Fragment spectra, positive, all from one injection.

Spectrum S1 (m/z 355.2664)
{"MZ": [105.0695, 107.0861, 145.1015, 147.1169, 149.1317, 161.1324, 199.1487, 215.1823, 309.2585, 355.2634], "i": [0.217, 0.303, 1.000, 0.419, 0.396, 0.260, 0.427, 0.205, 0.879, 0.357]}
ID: The ion is C24H35O2+. Class: Steroids and steroid derivatives. May be an in-source fragment. RT = 7.9 min.
Peak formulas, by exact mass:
355.2634: C24H35O2+ (precursor)
309.2585: C23H33+
199.1487: C15H19+
161.1324: C12H17+
149.1317: C11H17+
147.1169: C11H15+
145.1015: C11H13+
107.0861: C8H11+
105.0695: C8H9+

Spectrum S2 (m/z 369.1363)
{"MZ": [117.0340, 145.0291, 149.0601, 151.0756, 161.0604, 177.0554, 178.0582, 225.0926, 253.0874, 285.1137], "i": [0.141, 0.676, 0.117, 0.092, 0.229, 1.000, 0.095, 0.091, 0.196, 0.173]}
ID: C21H20O6, seen as [M+H]+. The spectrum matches curcumin, c1cc(C=CC(=O)CC(=O)C=Cc2ccc(O)c(OC)c2)cc(OC)c1O (MSI level 2). The isomer COc1cc(C=CC(=O)C=C(O)C=Cc2ccc(O)c(OC)c2)ccc1O fits about as well. (Phenylpropanoids and polyketides > Diarylheptanoids). RT = 7.9 min.
Peak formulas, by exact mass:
285.1137: C17H17O4+
253.0874: C16H13O3+
225.0926: C15H13O2+
177.0554: C10H9O3+
161.0604: C10H9O2+
151.0756: C9H11O2+
149.0601: C9H9O2+
145.0291: C9H5O2+
117.0340: C8H5O+

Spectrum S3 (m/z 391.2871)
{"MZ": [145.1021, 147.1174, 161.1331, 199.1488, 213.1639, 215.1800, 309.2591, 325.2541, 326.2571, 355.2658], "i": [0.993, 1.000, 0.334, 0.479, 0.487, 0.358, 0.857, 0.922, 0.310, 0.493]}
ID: Level 3: C24H38O4 | [M+H]+ | 12-Ketolithocholic acid or isomer | CC(CCC(=O)O)C1CCC2C3CCC4CC(O)CCC4(C)C3CC(=O)C12C. Compound class: Lipids and lipid-like molecules > Steroids and steroid derivatives. RT = 8.0 min.
Peak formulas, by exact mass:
355.2658: C24H35O2+
309.2591: C23H33+
215.1800: C16H23+
213.1639: C16H21+
199.1488: C15H19+
161.1331: C12H17+
147.1174: C11H15+
145.1021: C11H13+

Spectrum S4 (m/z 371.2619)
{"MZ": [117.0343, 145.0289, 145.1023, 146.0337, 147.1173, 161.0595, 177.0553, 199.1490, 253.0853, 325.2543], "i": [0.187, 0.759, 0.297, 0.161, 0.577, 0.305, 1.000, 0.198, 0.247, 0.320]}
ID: The ion is C24H35O3+. RT = 8.0 min.
Peak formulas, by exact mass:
325.2543: C23H33O+
199.1490: C15H19+
177.0553: C10H9O3+
161.0595: C10H9O2+
147.1173: C11H15+
145.1023: C11H13+
145.0289: C9H5O2+
117.0343: C8H5O+

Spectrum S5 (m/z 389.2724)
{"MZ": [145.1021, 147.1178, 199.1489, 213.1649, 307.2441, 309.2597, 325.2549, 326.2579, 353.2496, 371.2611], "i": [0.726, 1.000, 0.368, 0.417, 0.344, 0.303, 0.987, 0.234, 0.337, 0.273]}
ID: The ion is C24H37O4+. Class: Steroids and steroid derivatives. RT = 8.0 min.
Peak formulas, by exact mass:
371.2611: C24H35O3+
353.2496: C24H33O2+
325.2549: C23H33O+
309.2597: C23H33+
307.2441: C23H31+
213.1649: C16H21+
199.1489: C15H19+
147.1178: C11H15+
145.1021: C11H13+

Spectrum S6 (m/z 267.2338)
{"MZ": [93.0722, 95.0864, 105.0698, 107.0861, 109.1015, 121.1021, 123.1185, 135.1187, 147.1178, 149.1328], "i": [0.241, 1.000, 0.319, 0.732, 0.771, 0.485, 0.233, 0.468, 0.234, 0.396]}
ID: The ion is C17H31O2+. RT = 8.0 min.
Peak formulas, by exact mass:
149.1328: C11H17+
121.1021: C9H13+
109.1015: C8H13+
107.0861: C8H11+
105.0698: C8H9+
95.0864: C7H11+

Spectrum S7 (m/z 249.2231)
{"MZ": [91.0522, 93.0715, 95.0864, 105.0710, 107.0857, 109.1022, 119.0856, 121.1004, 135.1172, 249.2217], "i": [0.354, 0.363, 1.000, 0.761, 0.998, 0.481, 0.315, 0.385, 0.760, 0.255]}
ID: The ion is C17H29O+. RT = 8.0 min.
Peak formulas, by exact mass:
249.2217: C17H29O+ (precursor)
135.1172: C10H15+
121.1004: C9H13+
119.0856: C9H11+
109.1022: C8H13+
107.0857: C8H11+
105.0710: C8H9+
95.0864: C7H11+

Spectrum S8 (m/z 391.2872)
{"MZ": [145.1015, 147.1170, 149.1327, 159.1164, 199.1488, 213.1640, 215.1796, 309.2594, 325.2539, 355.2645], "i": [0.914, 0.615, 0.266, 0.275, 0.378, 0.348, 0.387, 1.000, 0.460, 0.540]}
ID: Formula C24H38O4, ion [M+H]+. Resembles 12-Ketolithocholic acid (CC(CCC(=O)O)C1CCC2C3CCC4CC(O)CCC4(C)C3CC(=O)C12C) but not peak for peak; possibly an isomer. Belongs to Steroids and steroid derivatives. RT = 8.1 min.
Peak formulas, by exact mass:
355.2645: C24H35O2+
309.2594: C23H33+
215.1796: C16H23+
213.1640: C16H21+
199.1488: C15H19+
159.1164: C12H15+
149.1327: C11H17+
147.1170: C11H15+
145.1015: C11H13+

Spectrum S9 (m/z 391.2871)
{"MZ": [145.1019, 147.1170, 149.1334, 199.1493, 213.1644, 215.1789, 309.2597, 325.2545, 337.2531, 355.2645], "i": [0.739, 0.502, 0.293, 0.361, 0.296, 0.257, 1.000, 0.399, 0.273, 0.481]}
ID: Tentative: 12-Ketolithocholic acid (C24H38O4, [M+H]+), CC(CCC(=O)O)C1CCC2C3CCC4CC(O)CCC4(C)C3CC(=O)C12C, or a close isomer. Compound class: Lipids and lipid-like molecules / Steroids and steroid derivatives. RT = 8.1 min.
Peak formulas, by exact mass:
355.2645: C24H35O2+
337.2531: C24H33O+
309.2597: C23H33+
215.1789: C16H23+
213.1644: C16H21+
199.1493: C15H19+
149.1334: C11H17+
147.1170: C11H15+
145.1019: C11H13+

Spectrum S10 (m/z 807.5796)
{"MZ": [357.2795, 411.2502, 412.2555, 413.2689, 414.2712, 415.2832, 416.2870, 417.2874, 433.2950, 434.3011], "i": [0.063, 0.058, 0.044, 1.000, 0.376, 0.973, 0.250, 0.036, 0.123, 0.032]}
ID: The ion is C48H80NaO8+. Class: Steroids and steroid derivatives. RT = 8.4 min.
Peak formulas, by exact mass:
411.2502: C24H36NaO4+
357.2795: C24H37O2+

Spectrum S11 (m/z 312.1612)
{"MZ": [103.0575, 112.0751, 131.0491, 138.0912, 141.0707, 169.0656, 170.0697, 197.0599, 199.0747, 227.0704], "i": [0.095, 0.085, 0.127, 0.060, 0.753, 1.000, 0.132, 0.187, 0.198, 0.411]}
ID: The ion is C19H22NO3+. Class: Benzodioxoles. RT = 8.5 min.
Peak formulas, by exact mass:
227.0704: C14H11O3+
199.0747: C13H11O2+
197.0599: C13H9O2+
169.0656: C12H9O+
141.0707: C11H9+
138.0912: C8H12NO+
131.0491: C9H7O+
112.0751: C6H10NO+

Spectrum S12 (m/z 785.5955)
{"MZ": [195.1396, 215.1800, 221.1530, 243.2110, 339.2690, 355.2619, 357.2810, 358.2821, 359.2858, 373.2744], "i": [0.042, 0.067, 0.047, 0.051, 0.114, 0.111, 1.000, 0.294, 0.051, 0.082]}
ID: The ion is C48H81O8+. Class: Steroids and steroid derivatives. RT = 8.5 min.
Structure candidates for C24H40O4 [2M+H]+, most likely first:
Deoxycholic acid, CC(CCC(=O)O)C1CCC2C3CCC4CC(O)CCC4(C)C3CC(O)C12C: 0.30
ChenoDeoxyCholic acid, CC(CCC(=O)O)C1CCC2C3C(O)CC4CC(O)CCC4(C)C3CCC12C: 0.13
Hyodeoxycholic acid, CC(CCC(=O)O)C1CCC2C3CC(O)C4CC(O)CCC4(C)C3CCC12C: 0.05
CC(CCC(=O)O)C1CCC2C3CCC4CC(O)CCC4(C)C3C(O)CC12C: 0.04
1beta,3alpha-Dihydroxy-5beta-cholan-24-oic Acid, CC(CCC(=O)O)C1CCC2C3CCC4CC(O)CC(O)C4(C)C3CCC12C: 0.03
something else: 0.45
Peak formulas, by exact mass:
373.2744: C24H37O3+
357.2810: C24H37O2+
355.2619: C24H35O2+
339.2690: C24H35O+
243.2110: C18H27+
221.1530: C14H21O2+
215.1800: C16H23+

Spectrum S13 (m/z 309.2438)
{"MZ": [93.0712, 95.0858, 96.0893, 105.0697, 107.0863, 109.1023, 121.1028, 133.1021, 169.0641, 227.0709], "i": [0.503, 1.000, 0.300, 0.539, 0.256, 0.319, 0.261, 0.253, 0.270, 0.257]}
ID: The ion is C19H33O3+. RT = 8.8 min.
Peak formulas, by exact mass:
133.1021: C10H13+
109.1023: C8H13+
107.0863: C8H11+
105.0697: C8H9+
95.0858: C7H11+

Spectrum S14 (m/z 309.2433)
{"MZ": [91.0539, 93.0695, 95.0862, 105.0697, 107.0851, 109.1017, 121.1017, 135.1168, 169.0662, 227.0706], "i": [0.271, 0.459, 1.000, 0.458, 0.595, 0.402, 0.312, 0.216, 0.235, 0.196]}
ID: The ion is C19H33O3+. RT = 8.9 min.
Peak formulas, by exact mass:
135.1168: C10H15+
121.1017: C9H13+
109.1017: C8H13+
107.0851: C8H11+
105.0697: C8H9+
95.0862: C7H11+
93.0695: C7H9+
91.0539: C7H7+

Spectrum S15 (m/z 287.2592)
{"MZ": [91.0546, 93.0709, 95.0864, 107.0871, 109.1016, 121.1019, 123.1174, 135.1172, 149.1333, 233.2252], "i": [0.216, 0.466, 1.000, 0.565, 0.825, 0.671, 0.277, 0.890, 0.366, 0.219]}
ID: Likely formula C17H34O3 ([M+H]+, ion C17H35O3+). RT = 9.1 min.
Peak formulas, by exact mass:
233.2252: C17H29+
149.1333: C11H17+
135.1172: C10H15+
123.1174: C9H15+
121.1019: C9H13+
109.1016: C8H13+
95.0864: C7H11+
93.0709: C7H9+
91.0546: C7H7+

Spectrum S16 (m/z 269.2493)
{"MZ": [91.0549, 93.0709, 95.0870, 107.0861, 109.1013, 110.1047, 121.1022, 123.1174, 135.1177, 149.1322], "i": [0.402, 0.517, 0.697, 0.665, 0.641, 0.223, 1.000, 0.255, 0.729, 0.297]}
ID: The ion is C17H33O2+. RT = 9.1 min.
Peak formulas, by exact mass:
135.1177: C10H15+
123.1174: C9H15+
121.1022: C9H13+
109.1013: C8H13+
107.0861: C8H11+
93.0709: C7H9+
91.0549: C7H7+

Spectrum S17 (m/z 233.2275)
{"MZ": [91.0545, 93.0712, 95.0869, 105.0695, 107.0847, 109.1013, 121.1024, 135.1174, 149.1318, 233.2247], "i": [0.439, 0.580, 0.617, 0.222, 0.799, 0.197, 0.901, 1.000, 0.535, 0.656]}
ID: The ion is C17H29+. RT = 9.1 min.
Peak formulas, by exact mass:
233.2247: C17H29+ (precursor)
149.1318: C11H17+
135.1174: C10H15+
121.1024: C9H13+
109.1013: C8H13+
107.0847: C8H11+
105.0695: C8H9+
91.0545: C7H7+

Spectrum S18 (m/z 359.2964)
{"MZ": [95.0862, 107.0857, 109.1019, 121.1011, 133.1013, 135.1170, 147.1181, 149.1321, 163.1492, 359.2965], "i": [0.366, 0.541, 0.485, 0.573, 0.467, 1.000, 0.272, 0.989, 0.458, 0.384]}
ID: Putatively Lithocholic acid (C24H40O3, [M+H-H2O]+): CC(CCC(=O)O)C1CCC2C3CCC4CC(O)CCC4(C)C3CCC12C. Compound class: Lipids and lipid-like molecules / Steroids and steroid derivatives. RT = 9.8 min.
Peak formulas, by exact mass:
359.2965: C24H39O2+ (precursor)
163.1492: C12H19+
149.1321: C11H17+
147.1181: C11H15+
135.1170: C10H15+
133.1013: C10H13+
121.1011: C9H13+
109.1019: C8H13+
107.0857: C8H11+
95.0862: C7H11+

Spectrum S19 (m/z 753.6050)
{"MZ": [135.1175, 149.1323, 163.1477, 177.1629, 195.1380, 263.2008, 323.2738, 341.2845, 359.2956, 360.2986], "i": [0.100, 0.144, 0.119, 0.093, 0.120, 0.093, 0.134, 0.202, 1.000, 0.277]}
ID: The ion is C48H81O6+. Class: Steroids and steroid derivatives. RT = 9.9 min.
Peak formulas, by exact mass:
359.2956: C24H39O2+
341.2845: C24H37O+
323.2738: C24H35+
263.2008: C17H27O2+
195.1380: C12H19O2+
177.1629: C13H21+
163.1477: C12H19+
149.1323: C11H17+
135.1175: C10H15+

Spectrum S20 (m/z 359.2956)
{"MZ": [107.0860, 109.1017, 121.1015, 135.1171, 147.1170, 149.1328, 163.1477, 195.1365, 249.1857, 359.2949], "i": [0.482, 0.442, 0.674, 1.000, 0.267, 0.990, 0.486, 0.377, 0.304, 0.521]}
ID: The ion is C24H39O2+. Class: Steroids and steroid derivatives. RT = 10.0 min.
Peak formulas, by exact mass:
359.2949: C24H39O2+ (precursor)
249.1857: C16H25O2+
163.1477: C12H19+
149.1328: C11H17+
147.1170: C11H15+
135.1171: C10H15+
121.1015: C9H13+
109.1017: C8H13+
107.0860: C8H11+

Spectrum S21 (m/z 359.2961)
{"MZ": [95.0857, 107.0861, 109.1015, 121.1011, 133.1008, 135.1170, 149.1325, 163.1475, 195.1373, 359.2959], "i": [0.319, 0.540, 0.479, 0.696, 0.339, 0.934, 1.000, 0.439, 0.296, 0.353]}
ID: The ion is C24H39O2+. Class: Steroids and steroid derivatives. May be an in-source fragment. RT = 10.0 min.
Peak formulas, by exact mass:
359.2959: C24H39O2+ (precursor)
195.1373: C12H19O2+
163.1475: C12H19+
149.1325: C11H17+
135.1170: C10H15+
133.1008: C10H13+
121.1011: C9H13+
109.1015: C8H13+
107.0861: C8H11+
95.0857: C7H11+

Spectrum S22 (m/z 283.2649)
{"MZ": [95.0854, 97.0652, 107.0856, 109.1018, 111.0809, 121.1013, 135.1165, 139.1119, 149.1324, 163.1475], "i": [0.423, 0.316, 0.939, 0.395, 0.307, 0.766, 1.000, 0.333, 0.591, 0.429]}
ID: The ion is C18H35O2+. Class: Fatty Acyls. RT = 10.3 min.
Peak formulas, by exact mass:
149.1324: C11H17+
139.1119: C9H15O+
135.1165: C10H15+
121.1013: C9H13+
111.0809: C7H11O+
109.1018: C8H13+
107.0856: C8H11+
97.0652: C6H9O+
95.0854: C7H11+

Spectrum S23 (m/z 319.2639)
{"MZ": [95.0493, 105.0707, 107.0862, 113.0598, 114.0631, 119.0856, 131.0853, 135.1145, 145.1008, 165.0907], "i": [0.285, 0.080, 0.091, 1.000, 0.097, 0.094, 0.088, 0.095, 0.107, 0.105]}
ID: The ion is C21H35O2+. RT = 10.5 min.
Peak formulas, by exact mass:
165.0907: C10H13O2+
145.1008: C11H13+
131.0853: C10H11+
119.0856: C9H11+
113.0598: C6H9O2+
107.0862: C8H11+
105.0707: C8H9+
95.0493: C6H7O+

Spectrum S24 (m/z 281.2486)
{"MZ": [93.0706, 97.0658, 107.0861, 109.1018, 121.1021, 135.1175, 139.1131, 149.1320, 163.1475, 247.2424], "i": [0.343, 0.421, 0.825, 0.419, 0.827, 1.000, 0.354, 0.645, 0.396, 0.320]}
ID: Tentative composition C18H33O2+. RT = 10.7 min.
Peak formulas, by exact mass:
163.1475: C12H19+
149.1320: C11H17+
139.1131: C9H15O+
135.1175: C10H15+
121.1021: C9H13+
109.1018: C8H13+
107.0861: C8H11+
97.0658: C6H9O+
93.0706: C7H9+

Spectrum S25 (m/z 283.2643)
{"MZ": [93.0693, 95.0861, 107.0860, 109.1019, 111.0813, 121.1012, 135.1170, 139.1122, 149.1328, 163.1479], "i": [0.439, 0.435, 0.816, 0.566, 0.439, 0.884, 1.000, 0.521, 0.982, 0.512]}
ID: Likely formula C18H34O2 ([M+H]+, ion C18H35O2+). RT = 10.7 min.
Peak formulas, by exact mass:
149.1328: C11H17+
139.1122: C9H15O+
135.1170: C10H15+
121.1012: C9H13+
111.0813: C7H11O+
109.1019: C8H13+
107.0860: C8H11+
95.0861: C7H11+
93.0693: C7H9+

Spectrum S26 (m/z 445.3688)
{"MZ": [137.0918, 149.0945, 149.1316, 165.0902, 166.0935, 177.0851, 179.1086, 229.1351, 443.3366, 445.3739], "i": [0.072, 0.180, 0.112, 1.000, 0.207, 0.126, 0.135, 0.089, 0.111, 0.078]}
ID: The ion is C29H49O3+. Class: Prenol lipids. RT = 11.4 min.
Peak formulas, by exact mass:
165.0902: C10H13O2+
149.1316: C11H17+

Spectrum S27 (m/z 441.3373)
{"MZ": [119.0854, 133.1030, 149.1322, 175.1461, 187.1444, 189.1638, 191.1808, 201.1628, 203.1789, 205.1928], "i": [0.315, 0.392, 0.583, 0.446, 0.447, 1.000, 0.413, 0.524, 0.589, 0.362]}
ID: Level 3: related to the [M+H-H2O]+ ion of Oleanolic acid, CC1(C)CCC2(C(=O)O)CCC3(C)C(=CCC4C5(C)CCC(O)C(C)(C)C5CCC43C)C2C1, with +O -CH2 (+1.9793 Da). (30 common, 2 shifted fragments) Ion formula C29H45O3+. Treat the relationship as a lead only. RT = 11.5 min.
Peak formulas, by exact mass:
203.1789: C15H23+
201.1628: C15H21+
191.1808: C14H23+
189.1638: C14H21+
149.1322: C11H17+
119.0854: C9H11+

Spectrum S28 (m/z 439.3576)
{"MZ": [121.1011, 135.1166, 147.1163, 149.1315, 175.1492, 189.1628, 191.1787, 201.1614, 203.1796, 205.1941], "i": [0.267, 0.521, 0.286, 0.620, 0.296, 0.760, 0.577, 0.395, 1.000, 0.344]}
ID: The ion is C30H47O2+. Class: Prenol lipids. RT = 11.5 min.
Peak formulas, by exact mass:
205.1941: C15H25+
203.1796: C15H23+
191.1787: C14H23+
189.1628: C14H21+
175.1492: C13H19+
149.1315: C11H17+
147.1163: C11H15+
135.1166: C10H15+
121.1011: C9H13+

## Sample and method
Source: Homo sapiens
Instrument: maXis
Study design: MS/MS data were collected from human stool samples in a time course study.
Run details: method: maXis instrument, MS/MS; material: stool
Study: Human Stool Study from Human Stool
